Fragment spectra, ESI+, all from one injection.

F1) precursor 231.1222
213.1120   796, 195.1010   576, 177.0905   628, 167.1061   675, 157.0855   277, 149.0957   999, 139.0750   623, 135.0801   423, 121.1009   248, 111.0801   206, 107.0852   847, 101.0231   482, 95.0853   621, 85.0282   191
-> C11H19O5+; most likely C11H18O5 as [M+H]+. No structure assigned. RT 3.4 min.
Assigned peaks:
  m/z 213.1120 C11H17O4+
  m/z 195.1010 C11H15O3+
  m/z 177.0905 C11H13O2+
  m/z 167.1061 C10H15O2+
  m/z 157.0855 C8H13O3+
  m/z 149.0957 C10H13O+
  m/z 139.0750 C8H11O2+
  m/z 135.0801 C9H11O+
  m/z 121.1009 C9H13+
  m/z 111.0801 C7H11O+
  m/z 107.0852 C8H11+
  m/z 101.0231 C4H5O3+
  m/z 95.0853 C7H11+
  m/z 85.0282 C4H5O2+

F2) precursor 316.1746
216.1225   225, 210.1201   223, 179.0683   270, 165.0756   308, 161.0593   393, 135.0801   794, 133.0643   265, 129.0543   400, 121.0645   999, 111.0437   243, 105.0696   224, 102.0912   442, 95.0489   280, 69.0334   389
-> Ion formula C15H26NO6+; adduct and structure open. RT 3.4 min.
Assigned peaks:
  m/z 216.1225 C10H18NO4+
  m/z 165.0756 C6H13O5+
  m/z 161.0593 C10H9O2+
  m/z 135.0801 C9H11O+
  m/z 133.0643 C9H9O+
  m/z 129.0543 C6H9O3+
  m/z 121.0645 C8H9O+
  m/z 111.0437 C6H7O2+
  m/z 105.0696 C8H9+
  m/z 95.0489 C6H7O+
  m/z 69.0334 C4H5O+

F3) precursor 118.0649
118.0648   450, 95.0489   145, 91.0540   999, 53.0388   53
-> Ion formula C8H8N+; adduct and structure open. RT 3.4 min.
Assigned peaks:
  m/z 118.0648 precursor
  m/z 91.0540 C7H7+
  m/z 53.0388 C4H5+

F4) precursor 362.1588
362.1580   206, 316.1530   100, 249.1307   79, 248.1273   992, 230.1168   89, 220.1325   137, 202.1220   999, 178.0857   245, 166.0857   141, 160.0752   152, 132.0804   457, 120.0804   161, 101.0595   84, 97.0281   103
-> C19H24NO6+; most likely C19H23NO6 as [M+H]+. No structure assigned. RT 3.4 min.
Assigned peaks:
  m/z 362.1580 precursor
  m/z 316.1530 C18H22NO4+
  m/z 248.1273 C14H18NO3+
  m/z 230.1168 C14H16NO2+
  m/z 220.1325 C13H18NO2+
  m/z 202.1220 C13H16NO+
  m/z 178.0857 C10H12NO2+
  m/z 166.0857 C9H12NO2+
  m/z 160.0752 C10H10NO+
  m/z 132.0804 C9H10N+
  m/z 120.0804 C8H10N+
  m/z 101.0595 C5H9O2+
  m/z 97.0281 C5H5O2+

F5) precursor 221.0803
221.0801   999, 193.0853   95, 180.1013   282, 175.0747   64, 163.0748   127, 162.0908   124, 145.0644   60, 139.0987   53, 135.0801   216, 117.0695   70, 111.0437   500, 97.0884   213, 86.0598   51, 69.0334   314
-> Ion formula C12H13O4+; adduct and structure open. RT 3.4 min.
Assigned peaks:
  m/z 221.0801 precursor
  m/z 193.0853 C11H13O3+
  m/z 175.0747 C11H11O2+
  m/z 163.0748 C10H11O2+
  m/z 145.0644 C10H9O+
  m/z 135.0801 C9H11O+
  m/z 117.0695 C9H9+
  m/z 111.0437 C6H7O2+
  m/z 69.0334 C4H5O+

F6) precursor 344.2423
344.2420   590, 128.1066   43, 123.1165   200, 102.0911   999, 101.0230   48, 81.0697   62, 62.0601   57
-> C18H34NO5+; most likely C18H33NO5 as [M+H]+. No structure assigned. RT 3.4 min.
Candidates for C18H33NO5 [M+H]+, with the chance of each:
  CCCOC(=O)CCC(=O)OC1CC(C)(C)N(CCO)C(C)(C)C1 (in silico) (0.07)
  CC(C)OC(=O)CCC(=O)OC1CC(C)(C)N(CCO)C(C)(C)C1 (in silico) (0.04)
  none of these (0.89)
Assigned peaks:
  m/z 344.2420 precursor
  m/z 128.1066 C7H14NO+
  m/z 123.1165 C9H15+
  m/z 102.0911 C5H12NO+
  m/z 101.0230 C4H5O3+
  m/z 81.0697 C6H9+
  m/z 62.0601 C2H8NO+

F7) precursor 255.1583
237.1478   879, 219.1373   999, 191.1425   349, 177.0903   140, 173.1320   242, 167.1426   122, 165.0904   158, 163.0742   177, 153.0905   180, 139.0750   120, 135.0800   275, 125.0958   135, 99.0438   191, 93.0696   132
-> Ion formula C14H23O4+; adduct and structure open. RT 3.4 min.
Assigned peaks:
  m/z 237.1478 C14H21O3+
  m/z 219.1373 C14H19O2+
  m/z 191.1425 C13H19O+
  m/z 177.0903 C11H13O2+
  m/z 173.1320 C13H17+
  m/z 167.1426 C11H19O+
  m/z 165.0904 C10H13O2+
  m/z 153.0905 C9H13O2+
  m/z 139.0750 C8H11O2+
  m/z 135.0800 C9H11O+
  m/z 125.0958 C8H13O+
  m/z 99.0438 C5H7O2+
  m/z 93.0696 C7H9+

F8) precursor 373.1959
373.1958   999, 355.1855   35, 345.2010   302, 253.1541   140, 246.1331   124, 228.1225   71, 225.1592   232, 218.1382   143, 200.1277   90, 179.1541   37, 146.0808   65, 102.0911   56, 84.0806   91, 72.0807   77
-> C17H29N2O7+; most likely C17H28N2O7 as [M+H]+. No structure assigned. RT 3.4 min.
Assigned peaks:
  m/z 373.1958 precursor
  m/z 355.1855 C17H27N2O6+
  m/z 345.2010 C16H29N2O6+
  m/z 253.1541 C13H21N2O3+
  m/z 246.1331 C11H20NO5+
  m/z 228.1225 C11H18NO4+
  m/z 225.1592 C12H21N2O2+
  m/z 218.1382 C10H20NO4+
  m/z 200.1277 C10H18NO3+
  m/z 179.1541 C11H19N2+
  m/z 146.0808 C6H12NO3+
  m/z 102.0911 C5H12NO+
  m/z 84.0806 C5H10N+
  m/z 72.0807 C4H10N+

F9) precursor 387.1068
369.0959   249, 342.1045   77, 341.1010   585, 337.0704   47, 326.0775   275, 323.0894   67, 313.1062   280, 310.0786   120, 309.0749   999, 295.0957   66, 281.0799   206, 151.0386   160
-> C20H19O8+; most likely C20H18O8 as [M+H]+. No structure assigned. RT 3.5 min.
Assigned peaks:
  m/z 369.0959 C20H17O7+
  m/z 341.1010 C19H17O6+
  m/z 337.0704 C19H13O6+
  m/z 326.0775 C18H14O6+•
  m/z 323.0894 C19H15O5+
  m/z 313.1062 C18H17O5+
  m/z 309.0749 C18H13O5+
  m/z 295.0957 C18H15O4+
  m/z 281.0799 C17H13O4+
  m/z 151.0386 C8H7O3+

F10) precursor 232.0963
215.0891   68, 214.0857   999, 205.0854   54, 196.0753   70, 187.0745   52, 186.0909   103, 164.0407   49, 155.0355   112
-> C13H14NO3+; most likely C13H13NO3 as [M+H]+. No structure assigned. RT 3.5 min.
Assigned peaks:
  m/z 214.0857 C13H12NO2+
  m/z 205.0854 C12H13O3+
  m/z 196.0753 C13H10NO+
  m/z 187.0745 C12H11O2+
  m/z 186.0909 C12H12NO+

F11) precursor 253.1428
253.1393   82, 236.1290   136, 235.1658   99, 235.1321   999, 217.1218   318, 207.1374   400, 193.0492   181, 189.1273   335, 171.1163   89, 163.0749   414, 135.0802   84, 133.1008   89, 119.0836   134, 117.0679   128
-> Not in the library, but it fragments like 9a-hydroxy-3,4a,5-trimethyl-5,6,7,8,8a,9-hexahydro-4H-benzo[f][1]benzofuran-2-one (CC1=C2CC3(C)C(C)CCCC3CC2(O)OC1=O) offset by +1.9793 = +O -CH2. Formula C14H20O4, [M+H]+. Treat the relationship as a lead only. RT 3.5 min.
Assigned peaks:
  m/z 235.1321 C14H19O3+
  m/z 217.1218 C14H17O2+
  m/z 207.1374 C13H19O2+
  m/z 189.1273 C13H17O+
  m/z 163.0749 C10H11O2+
  m/z 135.0802 C9H11O+
  m/z 133.1008 C10H13+

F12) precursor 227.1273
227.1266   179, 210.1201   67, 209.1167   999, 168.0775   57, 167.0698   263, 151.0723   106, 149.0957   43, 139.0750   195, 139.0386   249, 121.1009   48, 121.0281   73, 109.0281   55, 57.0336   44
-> C12H19O4+; most likely C12H18O4 as [M+H]+. No structure assigned. RT 3.5 min.
Candidates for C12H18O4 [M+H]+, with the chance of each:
  Scopupyrone, COc1cc(C(C)CC(C)O)oc(=O)c1C (0.31)
  none of these (0.69)
Assigned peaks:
  m/z 227.1266 precursor
  m/z 209.1167 C12H17O3+
  m/z 167.0698 C9H11O3+
  m/z 149.0957 C10H13O+
  m/z 139.0750 C8H11O2+
  m/z 139.0386 C7H7O3+
  m/z 121.1009 C9H13+
  m/z 121.0281 C7H5O2+
  m/z 109.0281 C6H5O2+
  m/z 57.0336 C3H5O+

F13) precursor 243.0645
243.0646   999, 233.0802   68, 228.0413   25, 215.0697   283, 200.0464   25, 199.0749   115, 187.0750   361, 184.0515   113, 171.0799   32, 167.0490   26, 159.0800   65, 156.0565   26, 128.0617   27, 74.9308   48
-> Ion formula C14H11O4+; adduct and structure open. RT 3.5 min.
Assigned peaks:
  m/z 243.0646 precursor
  m/z 215.0697 C13H11O3+
  m/z 199.0749 C13H11O2+
  m/z 187.0750 C12H11O2+
  m/z 184.0515 C12H8O2+•
  m/z 171.0799 C12H11O+
  m/z 167.0490 C12H7O+
  m/z 159.0800 C11H11O+

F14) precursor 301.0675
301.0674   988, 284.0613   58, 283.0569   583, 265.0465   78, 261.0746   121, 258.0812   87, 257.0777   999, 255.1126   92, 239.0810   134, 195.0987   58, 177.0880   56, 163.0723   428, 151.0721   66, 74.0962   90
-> C14H14NaO6+; most likely C14H14O6 as [M+Na]+. No structure assigned. RT 3.5 min.
Candidates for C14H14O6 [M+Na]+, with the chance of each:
  Alternarienonic acid, COc1cc(O)c(C(=O)O)c(C2=C(C)CC(O)C2=O)c1 (0.11)
  COc1cc(O)c2c(c1)C(C(=O)O)=C(C)CC(O)C2=O (0.03)
  none of these (0.86)
Assigned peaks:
  m/z 301.0674 precursor
  m/z 283.0569 C14H12NaO5+
  m/z 261.0746 C14H13O5+
  m/z 257.0777 C13H14NaO4+

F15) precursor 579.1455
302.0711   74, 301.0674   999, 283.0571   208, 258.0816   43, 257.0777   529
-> Ion formula C28H28NaO12+; adduct and structure open. RT 3.5 min.
Assigned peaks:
  m/z 301.0674 C14H14NaO6+
  m/z 283.0571 C14H12NaO5+
  m/z 257.0777 C13H14NaO4+

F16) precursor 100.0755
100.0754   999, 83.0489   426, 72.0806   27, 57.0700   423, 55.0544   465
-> Ion formula C5H10NO+; adduct and structure open. RT 3.6 min.
Assigned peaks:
  m/z 100.0754 precursor
  m/z 83.0489 C5H7O+
  m/z 72.0806 C4H10N+
  m/z 57.0700 C4H9+
  m/z 55.0544 C4H7+

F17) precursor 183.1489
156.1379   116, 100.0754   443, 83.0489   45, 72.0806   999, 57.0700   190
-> Ion formula C10H19N2O+; adduct and structure open. RT 3.6 min.
Assigned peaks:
  m/z 156.1379 C9H18NO+
  m/z 100.0754 C5H10NO+
  m/z 83.0489 C5H7O+
  m/z 72.0806 C4H10N+
  m/z 57.0700 C4H9+

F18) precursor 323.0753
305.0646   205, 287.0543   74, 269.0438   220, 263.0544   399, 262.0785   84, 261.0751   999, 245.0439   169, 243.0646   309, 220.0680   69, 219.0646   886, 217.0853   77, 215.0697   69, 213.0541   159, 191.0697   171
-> Ion formula C15H15O8+; adduct and structure open. RT 3.6 min.
Assigned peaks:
  m/z 305.0646 C15H13O7+
  m/z 287.0543 C15H11O6+
  m/z 269.0438 C15H9O5+
  m/z 263.0544 C13H11O6+
  m/z 261.0751 C14H13O5+
  m/z 245.0439 C13H9O5+
  m/z 243.0646 C14H11O4+
  m/z 219.0646 C12H11O4+
  m/z 217.0853 C13H13O3+
  m/z 215.0697 C13H11O3+
  m/z 213.0541 C13H9O3+
  m/z 191.0697 C11H11O3+

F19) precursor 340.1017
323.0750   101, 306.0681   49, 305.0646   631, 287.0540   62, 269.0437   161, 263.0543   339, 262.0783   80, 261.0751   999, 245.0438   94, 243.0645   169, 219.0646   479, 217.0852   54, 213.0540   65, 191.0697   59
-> Ion formula C15H18NO8+; adduct and structure open. RT 3.6 min.
Assigned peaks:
  m/z 323.0750 C15H15O8+
  m/z 305.0646 C15H13O7+
  m/z 287.0540 C15H11O6+
  m/z 269.0437 C15H9O5+
  m/z 263.0543 C13H11O6+
  m/z 261.0751 C14H13O5+
  m/z 245.0438 C13H9O5+
  m/z 243.0645 C14H11O4+
  m/z 219.0646 C12H11O4+
  m/z 217.0852 C13H13O3+
  m/z 213.0540 C13H9O3+
  m/z 191.0697 C11H11O3+

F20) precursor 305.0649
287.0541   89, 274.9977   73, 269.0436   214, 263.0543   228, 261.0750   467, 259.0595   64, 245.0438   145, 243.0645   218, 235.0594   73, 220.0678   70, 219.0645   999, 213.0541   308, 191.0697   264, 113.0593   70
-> Ion formula C15H13O7+; adduct and structure open. RT 3.6 min.
Assigned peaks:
  m/z 287.0541 C15H11O6+
  m/z 269.0436 C15H9O5+
  m/z 263.0543 C13H11O6+
  m/z 261.0750 C14H13O5+
  m/z 259.0595 C14H11O5+
  m/z 245.0438 C13H9O5+
  m/z 243.0645 C14H11O4+
  m/z 235.0594 C12H11O5+
  m/z 219.0645 C12H11O4+
  m/z 213.0541 C13H9O3+
  m/z 191.0697 C11H11O3+

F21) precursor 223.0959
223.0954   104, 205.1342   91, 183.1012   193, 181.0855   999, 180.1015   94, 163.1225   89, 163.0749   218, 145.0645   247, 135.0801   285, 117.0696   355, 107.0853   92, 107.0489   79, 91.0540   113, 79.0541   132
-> Ion formula C12H15O4+; adduct and structure open. RT 3.6 min.
Assigned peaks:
  m/z 223.0954 precursor
  m/z 181.0855 C10H13O3+
  m/z 163.0749 C10H11O2+
  m/z 145.0645 C10H9O+
  m/z 135.0801 C9H11O+
  m/z 117.0696 C9H9+
  m/z 107.0853 C8H11+
  m/z 107.0489 C7H7O+
  m/z 91.0540 C7H7+
  m/z 79.0541 C6H7+

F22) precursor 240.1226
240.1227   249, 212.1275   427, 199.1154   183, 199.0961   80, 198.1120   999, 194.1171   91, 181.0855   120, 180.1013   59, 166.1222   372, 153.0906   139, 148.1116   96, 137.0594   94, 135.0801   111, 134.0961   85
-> Ion formula C12H18NO4+; adduct and structure open. RT 3.6 min.
Assigned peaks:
  m/z 240.1227 precursor
  m/z 212.1275 C11H18NO3+
  m/z 199.0961 C10H15O4+
  m/z 198.1120 C10H16NO3+
  m/z 194.1171 C11H16NO2+
  m/z 181.0855 C10H13O3+
  m/z 180.1013 C10H14NO2+
  m/z 166.1222 C10H16NO+
  m/z 153.0906 C9H13O2+
  m/z 148.1116 C10H14N+
  m/z 137.0594 C8H9O2+
  m/z 135.0801 C9H11O+
  m/z 134.0961 C9H12N+

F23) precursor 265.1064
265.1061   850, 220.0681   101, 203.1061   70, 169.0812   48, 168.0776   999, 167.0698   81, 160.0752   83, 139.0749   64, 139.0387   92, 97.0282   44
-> Ion formula C14H17O5+; adduct and structure open. RT 3.6 min.
Assigned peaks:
  m/z 265.1061 precursor
  m/z 203.1061 C13H15O2+
  m/z 168.0776 C9H12O3+•
  m/z 167.0698 C9H11O3+
  m/z 139.0749 C8H11O2+
  m/z 139.0387 C7H7O3+
  m/z 97.0282 C5H5O2+

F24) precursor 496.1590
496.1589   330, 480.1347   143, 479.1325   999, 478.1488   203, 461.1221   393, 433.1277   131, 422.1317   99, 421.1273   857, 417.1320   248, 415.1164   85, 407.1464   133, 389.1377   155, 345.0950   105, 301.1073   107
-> Ion formula C26H26NO9+; adduct and structure open. RT 3.6 min.
Assigned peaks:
  m/z 496.1589 precursor
  m/z 479.1325 C26H23O9+
  m/z 478.1488 C26H24NO8+
  m/z 461.1221 C26H21O8+
  m/z 433.1277 C25H21O7+
  m/z 421.1273 C24H21O7+
  m/z 417.1320 C25H21O6+
  m/z 415.1164 C25H19O6+
  m/z 407.1464 C24H23O6+
  m/z 389.1377 C24H21O5+
  m/z 345.0950 C18H17O7+
  m/z 301.1073 C17H17O5+

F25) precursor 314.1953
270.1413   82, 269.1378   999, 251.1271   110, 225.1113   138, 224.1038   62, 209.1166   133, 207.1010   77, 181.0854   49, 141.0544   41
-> Ion formula C16H28NO5+; adduct and structure open. RT 3.6 min.
Assigned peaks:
  m/z 269.1378 C14H21O5+
  m/z 251.1271 C14H19O4+
  m/z 225.1113 C12H17O4+
  m/z 209.1166 C12H17O3+
  m/z 181.0854 C10H13O3+
  m/z 141.0544 C7H9O3+

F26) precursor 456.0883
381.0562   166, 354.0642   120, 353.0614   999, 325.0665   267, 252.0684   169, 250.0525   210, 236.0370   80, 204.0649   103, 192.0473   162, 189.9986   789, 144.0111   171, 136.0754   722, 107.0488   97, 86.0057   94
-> C18H22N3O7S2+; most likely C18H21N3O7S2 as [M+H]+. No structure assigned. RT 3.6 min.
Assigned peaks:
  m/z 381.0562 C16H17N2O5S2+
  m/z 353.0614 C15H17N2O4S2+
  m/z 325.0665 C14H17N2O3S2+
  m/z 252.0684 C12H14NO3S+
  m/z 250.0525 C12H12NO3S+
  m/z 236.0370 C11H10NO3S+
  m/z 204.0649 C11H10NO3+
  m/z 192.0473 C10H10NOS+
  m/z 144.0111 C5H6NO2S+
  m/z 136.0754 C8H10NO+
  m/z 107.0488 C7H7O+
  m/z 86.0057 C3H4NS+

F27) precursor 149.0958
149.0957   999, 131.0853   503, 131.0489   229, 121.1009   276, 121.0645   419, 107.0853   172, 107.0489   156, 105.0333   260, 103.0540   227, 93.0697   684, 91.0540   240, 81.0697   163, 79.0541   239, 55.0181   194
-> Ion formula C10H13O+; adduct and structure open. RT 3.7 min.
Assigned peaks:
  m/z 149.0957 precursor
  m/z 131.0853 C10H11+
  m/z 121.1009 C9H13+
  m/z 121.0645 C8H9O+
  m/z 107.0853 C8H11+
  m/z 107.0489 C7H7O+
  m/z 105.0333 C7H5O+
  m/z 103.0540 C8H7+
  m/z 93.0697 C7H9+
  m/z 91.0540 C7H7+
  m/z 81.0697 C6H9+
  m/z 79.0541 C6H7+
  m/z 55.0181 C3H3O+

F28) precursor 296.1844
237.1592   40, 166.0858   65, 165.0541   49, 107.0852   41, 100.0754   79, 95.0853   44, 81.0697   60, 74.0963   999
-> Ion formula C16H26NO4+; adduct and structure open. RT 3.7 min.
Assigned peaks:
  m/z 166.0858 C9H12NO2+
  m/z 165.0541 C9H9O3+
  m/z 107.0852 C8H11+
  m/z 100.0754 C5H10NO+
  m/z 95.0853 C7H11+
  m/z 81.0697 C6H9+
  m/z 74.0963 C4H12N+

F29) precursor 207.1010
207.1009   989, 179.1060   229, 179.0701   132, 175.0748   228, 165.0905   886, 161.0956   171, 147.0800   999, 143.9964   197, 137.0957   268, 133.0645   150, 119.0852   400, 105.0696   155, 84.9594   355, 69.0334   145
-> Ion formula C12H15O3+; adduct and structure open. RT 3.7 min.
Assigned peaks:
  m/z 207.1009 precursor
  m/z 179.1060 C11H15O2+
  m/z 179.0701 C10H11O3+
  m/z 175.0748 C11H11O2+
  m/z 165.0905 C10H13O2+
  m/z 161.0956 C11H13O+
  m/z 147.0800 C10H11O+
  m/z 137.0957 C9H13O+
  m/z 133.0645 C9H9O+
  m/z 119.0852 C9H11+
  m/z 105.0696 C8H9+
  m/z 69.0334 C4H5O+

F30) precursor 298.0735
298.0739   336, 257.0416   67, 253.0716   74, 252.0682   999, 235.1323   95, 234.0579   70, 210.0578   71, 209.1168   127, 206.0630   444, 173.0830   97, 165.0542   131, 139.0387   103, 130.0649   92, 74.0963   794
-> C13H16NO5S+; most likely C13H15NO5S as [M+H]+. No structure assigned. RT 3.7 min.
Assigned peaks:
  m/z 298.0739 precursor
  m/z 252.0682 C12H14NO3S+
  m/z 234.0579 C12H12NO2S+
  m/z 210.0578 C10H12NO2S+
  m/z 206.0630 C11H12NOS+
  m/z 165.0542 C9H9O3+
  m/z 139.0387 C7H7O3+
  m/z 130.0649 C9H8N+

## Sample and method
Organism or sample type: Alternaria
Instrument: Q Exactive
Sample: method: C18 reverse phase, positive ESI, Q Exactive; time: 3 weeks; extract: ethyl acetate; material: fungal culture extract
Study: Chemical and Genetic Fungal Diversity
